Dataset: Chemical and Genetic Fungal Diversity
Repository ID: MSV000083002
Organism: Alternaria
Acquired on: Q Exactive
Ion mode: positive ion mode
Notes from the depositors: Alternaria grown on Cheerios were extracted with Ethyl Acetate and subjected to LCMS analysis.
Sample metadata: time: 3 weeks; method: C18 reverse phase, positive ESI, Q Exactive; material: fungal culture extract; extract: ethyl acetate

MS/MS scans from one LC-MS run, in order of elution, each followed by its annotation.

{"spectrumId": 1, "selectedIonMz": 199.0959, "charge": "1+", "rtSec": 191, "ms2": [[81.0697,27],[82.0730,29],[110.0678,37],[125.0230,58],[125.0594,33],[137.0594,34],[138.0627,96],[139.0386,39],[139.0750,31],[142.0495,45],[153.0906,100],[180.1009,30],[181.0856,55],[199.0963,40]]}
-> C10H15O4+; most likely C10H14O4 as [M+H]+. No structure assigned. (p = 0.97).
Peak formulas, by exact mass: 81.0697 C6H9+; 125.0230 C6H5O3+ loss of C4H10O; 125.0594 C7H9O2+ loss of C3H6O2; 137.0594 C8H9O2+ loss of C2H6O2; 139.0386 C7H7O3+ loss of C3H8O; 139.0750 C8H11O2+ loss of C2H4O2; 153.0906 C9H13O2+ loss of CH2O2; 181.0856 C10H13O3+ loss of H2O; 199.0963 C10H15O4+ precursor

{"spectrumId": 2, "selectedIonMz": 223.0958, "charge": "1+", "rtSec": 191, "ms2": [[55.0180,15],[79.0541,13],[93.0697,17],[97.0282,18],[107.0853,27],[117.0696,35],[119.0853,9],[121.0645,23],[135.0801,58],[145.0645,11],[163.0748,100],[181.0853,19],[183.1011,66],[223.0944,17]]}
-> Ion formula C12H15O4+; adduct and structure open. (p = 1.00).
Peak formulas, by exact mass: 55.0180 C3H3O+; 79.0541 C6H7+; 93.0697 C7H9+; 97.0282 C5H5O2+; 107.0853 C8H11+; 117.0696 C9H9+; 119.0853 C9H11+; 121.0645 C8H9O+; 135.0801 C9H11O+ loss of C3H4O3; 145.0645 C10H9O+ loss of C2H6O3; 163.0748 C10H11O2+ loss of C2H4O2; 181.0853 C10H13O3+ loss of C2H2O; 223.0944 C12H15O4+ precursor

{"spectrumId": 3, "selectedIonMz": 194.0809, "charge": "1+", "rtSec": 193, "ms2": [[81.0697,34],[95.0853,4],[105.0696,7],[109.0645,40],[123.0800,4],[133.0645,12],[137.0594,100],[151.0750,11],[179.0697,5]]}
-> Ion formula C10H12NO3+; adduct and structure open. (p = 0.96).
Peak formulas, by exact mass: 81.0697 C6H9+; 95.0853 C7H11+ loss of C3HNO3; 105.0696 C8H9+ loss of C2H3NO3; 109.0645 C7H9O+ loss of C3H3NO2; 123.0800 C8H11O+ loss of C2HNO2; 133.0645 C9H9O+ loss of CH3NO2; 137.0594 C8H9O2+ loss of C2H3NO; 151.0750 C9H11O2+ loss of HNCO

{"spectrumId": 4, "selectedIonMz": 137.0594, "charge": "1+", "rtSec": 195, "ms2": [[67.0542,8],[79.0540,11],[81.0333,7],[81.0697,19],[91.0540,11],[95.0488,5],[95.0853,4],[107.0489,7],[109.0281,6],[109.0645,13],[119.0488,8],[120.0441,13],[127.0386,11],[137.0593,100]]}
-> Ion formula C8H9O2+; adduct and structure open. (p = 1.00).
Peak formulas, by exact mass: 67.0542 C5H7+ loss of C3H2O2; 79.0540 C6H7+ loss of C2H2O2; 81.0333 C5H5O+ loss of C3H4O; 81.0697 C6H9+ loss of C2O2; 91.0540 C7H7+ loss of CH2O2; 95.0488 C6H7O+ loss of C2H2O; 107.0489 C7H7O+ loss of CH2O; 109.0281 C6H5O2+ loss of C2H4; 109.0645 C7H9O+ loss of CO; 119.0488 C8H7O+ loss of H2O; 137.0593 C8H9O2+ precursor

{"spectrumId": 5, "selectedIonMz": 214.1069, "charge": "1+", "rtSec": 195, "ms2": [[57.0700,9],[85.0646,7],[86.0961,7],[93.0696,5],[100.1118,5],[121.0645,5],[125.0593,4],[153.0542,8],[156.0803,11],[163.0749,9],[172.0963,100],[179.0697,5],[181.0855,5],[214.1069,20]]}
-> Ion formula C10H16NO4+; adduct and structure open. (p = 1.00).
Peak formulas, by exact mass: 57.0700 C4H9+; 85.0646 C5H9O+; 86.0961 C5H12N+; 93.0696 C7H9+; 100.1118 C6H14N+; 121.0645 C8H9O+ loss of C2H7NO3; 125.0593 C7H9O2+ loss of C3H7NO2; 153.0542 C8H9O3+ loss of C2H7NO; 172.0963 C8H14NO3+ loss of C2H2O; 179.0697 C10H11O3+ loss of H2O + NH3; 214.1069 C10H16NO4+ precursor
